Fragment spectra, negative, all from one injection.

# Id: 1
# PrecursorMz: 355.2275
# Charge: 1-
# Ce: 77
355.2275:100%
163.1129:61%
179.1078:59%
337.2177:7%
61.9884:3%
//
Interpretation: Ion C23H31O3-, likely [M-H]- of C23H32O3; structure open. It comes off at 0.7 min.
Ranked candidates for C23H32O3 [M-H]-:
- Cc1cc(Cc2cc(C)cc(C(C)(C)CO)c2O)c(O)c(C(C)(C)C)c1 (in silico) (0.07)
- Cc1cc(Cc2cc(CO)cc(C(C)(C)C)c2O)c(O)c(C(C)(C)C)c1 (in silico) (0.06)
- other (0.87)
Annotated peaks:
- 163.1129 C11H15O-
- 179.1078 C11H15O2-
- 337.2177 C23H29O2- loss of H2O
- 355.2275 C23H31O3- precursor

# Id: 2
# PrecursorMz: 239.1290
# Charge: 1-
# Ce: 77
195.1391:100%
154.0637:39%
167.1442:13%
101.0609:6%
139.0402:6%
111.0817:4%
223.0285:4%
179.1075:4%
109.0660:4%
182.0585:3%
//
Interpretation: Ion C13H19O4-, likely [M-H]- of C13H20O4; structure open. It comes off at 0.7 min.
Ranked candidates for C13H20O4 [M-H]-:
- CC(C)CC(=O)C1=C(O)C(CC(C)C)OC1=O (0.07)
- CC(C)(C)C(=O)C1(O)OC(=O)C=C1C(C)(C)C (in silico) (0.07)
- other (0.86)
Annotated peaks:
- 101.0609 C5H9O2-
- 111.0817 C7H11O-
- 139.0402 C7H7O3-
- 154.0637 C8H10O3-•
- 167.1442 C11H19O- loss of C2O3
- 179.1075 C11H15O2- loss of C2H4O2
- 195.1391 C12H19O2- loss of CO2

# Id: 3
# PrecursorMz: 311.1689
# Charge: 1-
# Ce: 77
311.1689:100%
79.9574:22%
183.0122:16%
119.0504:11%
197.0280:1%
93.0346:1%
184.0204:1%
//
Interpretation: Composition C17H27O3S-; not identified further. Likely class: Benzene and substituted derivatives. It comes off at 0.6 min.
Annotated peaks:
- 119.0504 C8H7O-
- 183.0122 C8H7O3S-
- 197.0280 C9H9O3S-
- 311.1689 C17H27O3S- precursor

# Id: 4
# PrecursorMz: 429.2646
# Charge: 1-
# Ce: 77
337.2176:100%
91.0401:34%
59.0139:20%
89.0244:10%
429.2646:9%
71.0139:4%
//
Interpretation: Ion formula probably C26H37O5-. It comes off at 0.7 min.
Annotated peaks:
- 59.0139 C2H3O2-
- 71.0139 C3H3O2-
- 89.0244 C3H5O3-
- 91.0401 C3H7O3-
- 337.2176 C23H29O2- loss of C3H8O3
- 429.2646 C26H37O5- precursor

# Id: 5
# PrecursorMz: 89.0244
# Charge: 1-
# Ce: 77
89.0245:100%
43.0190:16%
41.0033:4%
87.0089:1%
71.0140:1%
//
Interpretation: Composition C3H5O3-; not identified further. It comes off at 0.8 min.
Annotated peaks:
- 41.0033 C2HO- loss of CH4O2
- 43.0190 C2H3O- loss of CH2O2
- 71.0140 C3H3O2- loss of H2O
- 89.0245 C3H5O3- precursor

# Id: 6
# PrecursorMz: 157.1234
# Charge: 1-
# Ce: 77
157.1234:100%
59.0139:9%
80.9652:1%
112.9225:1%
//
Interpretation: Ion C9H17O2-, likely [M-H]- of C9H18O2; structure open. It comes off at 0.8 min.
Ranked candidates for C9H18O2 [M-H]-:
- Heptyl acetate, CCCCCCCOC(C)=O (0.11)
- other (0.89)
Annotated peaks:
- 59.0139 C2H3O2- loss of C7H14
- 157.1234 C9H17O2- precursor

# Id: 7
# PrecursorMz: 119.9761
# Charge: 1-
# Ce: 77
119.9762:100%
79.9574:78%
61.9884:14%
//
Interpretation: Composition C2H2NO3S-; not identified further. It comes off at 0.7 min.

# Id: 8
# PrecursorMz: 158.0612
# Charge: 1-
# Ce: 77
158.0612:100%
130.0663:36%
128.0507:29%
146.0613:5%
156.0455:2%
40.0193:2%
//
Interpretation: C10H9NO, seen as [M-H]-. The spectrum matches Indole-3-acetaldehyde, O=CCc1c[nH]c2ccccc12 (MSI level 2). It comes off at 0.7 min.
Annotated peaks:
- 128.0507 C9H6N- loss of CH2O
- 130.0663 C9H8N- loss of CO
- 158.0612 C10H8NO- precursor

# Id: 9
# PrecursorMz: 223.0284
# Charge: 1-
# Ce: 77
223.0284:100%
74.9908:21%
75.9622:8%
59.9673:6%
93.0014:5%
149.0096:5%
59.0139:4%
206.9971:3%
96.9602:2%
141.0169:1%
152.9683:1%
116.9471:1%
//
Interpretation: Precursor ion composition C7H11O6S-; no structure assigned. It comes off at 0.6 min.
Annotated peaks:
- 59.0139 C2H3O2-
- 74.9908 C2H3OS-
- 93.0014 C2H5O2S-
- 96.9602 HO4S-
- 149.0096 C4H5O6- loss of C3H6S
- 206.9971 C6H7O6S- loss of CH4
- 223.0284 C7H11O6S- precursor

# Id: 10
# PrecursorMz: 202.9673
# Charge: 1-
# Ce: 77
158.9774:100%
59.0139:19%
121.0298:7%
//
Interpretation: Ion C8H5Cl2O2-, likely [M-H]- of C8H6Cl2O2; structure open. It comes off at 0.8 min.
Annotated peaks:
- 59.0139 C2H3O2-
- 121.0298 C7H5O2- loss of CCl2
- 158.9774 C7H5Cl2- loss of CO2

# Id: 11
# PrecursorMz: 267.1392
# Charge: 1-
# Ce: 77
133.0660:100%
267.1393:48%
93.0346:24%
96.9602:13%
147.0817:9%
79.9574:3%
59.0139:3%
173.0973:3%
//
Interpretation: Composition C18H19O2-; not identified further. It comes off at 0.6 min.
Annotated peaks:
- 93.0346 C6H5O-
- 133.0660 C9H9O-
- 147.0817 C10H11O-
- 267.1393 C18H19O2- precursor

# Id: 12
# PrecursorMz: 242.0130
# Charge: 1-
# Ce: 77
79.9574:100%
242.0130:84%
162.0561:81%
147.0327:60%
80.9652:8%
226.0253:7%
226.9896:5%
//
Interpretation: Ion C9H8NO5S-, likely [M-H]- of C9H9NO5S; structure open. Likely class: Organic sulfuric acids and derivatives. It comes off at 0.6 min.
Ranked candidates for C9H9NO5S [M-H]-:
- (6-methoxy-1H-indol-5-yl) hydrogen sulfate, COc1cc2[nH]ccc2cc1OS(=O)(=O)O (0.19)
- COc1cc2cc[nH]c2cc1OS(=O)(=O)O (in silico) (0.05)
- COc1ccc2[nH]cc(OS(=O)(=O)O)c2c1 (in silico) (0.03)
- other (0.73)
Annotated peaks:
- 80.9652 HO3S-
- 147.0327 C8H5NO2-•
- 162.0561 C9H8NO2- loss of SO3
- 242.0130 C9H8NO5S- precursor

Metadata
Organism: Mus musculus
Mass spectrometer: Thermo orbitrap exploris 240
Preparation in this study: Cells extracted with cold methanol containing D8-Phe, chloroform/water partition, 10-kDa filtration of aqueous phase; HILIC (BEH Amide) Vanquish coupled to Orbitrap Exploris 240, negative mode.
Time: 6 h
Genotype: control (empty vector)
Treatment: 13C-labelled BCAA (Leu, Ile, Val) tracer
Material: differentiated brown adipocytes
Sample: Cell
Study: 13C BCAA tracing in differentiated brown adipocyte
